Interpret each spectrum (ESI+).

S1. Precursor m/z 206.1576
74.0967 100
80.9481 8
84.9595 13
109.1007 5 = C8H13+ (C2H11NOS lost)
116.0528 6
141.9783 4
161.0997 13 = C8H17OS+ (C2H7N lost)
188.1070 27
206.1547 14
Annotation: The ion is C10H24NOS+. Another ion of the same compound would help confirm this. Confidence 0.92. It comes off at 1.3 min.

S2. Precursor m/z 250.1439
80.9482 14
82.9452 4
84.9598 13
137.0832 10
138.0914 29 = C8H12NO+
148.0761 18 = C9H10NO+
214.1220 13 = C14H16NO+ (2 H2O lost)
226.9255 10
232.1334 100 = C14H18NO2+ (H2O lost)
232.9288 19
233.1368 9
250.1438 35 = precursor
Annotation: The ion is C14H20NO3+. Confidence 0.97. It comes off at 0.4 min.

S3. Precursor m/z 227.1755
81.0699 4 = C6H9+
114.0915 100 = C6H12NO+
163.9400 18
181.9507 5
Annotation: The ion is C12H23N2O2+. Confidence 0.98. It comes off at 1.1 min.

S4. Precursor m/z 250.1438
80.9480 27
82.9451 12
84.9597 9
138.0917 11 = C8H12NO+
148.0757 10 = C9H10NO+
184.1927 5
208.9554 9
214.1223 8 = C14H16NO+ (2 H2O lost)
226.9224 12
232.1331 100 = C14H18NO2+ (H2O lost)
232.9277 7
250.1440 45 = precursor
Annotation: The ion is C14H20NO3+. Confidence 0.97. It comes off at 1.3 min.

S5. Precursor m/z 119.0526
58.0656 4
58.9955 6 = C2H3S+ (C3H8O lost)
59.0734 5
62.9903 59 = CH3OS+ (C4H8 lost)
67.0546 7 = C5H7+ (H4OS lost)
69.0702 23 = C5H9+ (H2OS lost)
119.0526 100 = precursor
Annotation: Ion C5H11OS+, likely [M+H]+ of C5H10OS; structure open. Confidence 0.96. It comes off at 0.5 min.
Structure candidates for C5H10OS [M+H]+, most likely first: 3-methyl-1-sulfinylbutane, CC(C)CC=S=O (0.41) | 1-sulfinylpentane, CCCCC=[S+][O-] (in silico) (0.06) | 2-methyl-1-sulfinylbutane, CCC(C)C=S=O (0.05) | not listed (0.48)

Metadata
Source given for the study: environmental samples
Acquired on: Q Exactive
Preparation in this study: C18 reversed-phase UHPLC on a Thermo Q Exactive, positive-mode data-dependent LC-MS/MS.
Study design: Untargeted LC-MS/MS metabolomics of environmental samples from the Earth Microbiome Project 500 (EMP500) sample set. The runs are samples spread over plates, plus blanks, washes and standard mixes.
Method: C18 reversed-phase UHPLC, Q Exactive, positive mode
Data set: EMP 500 Metabolomics
Tags: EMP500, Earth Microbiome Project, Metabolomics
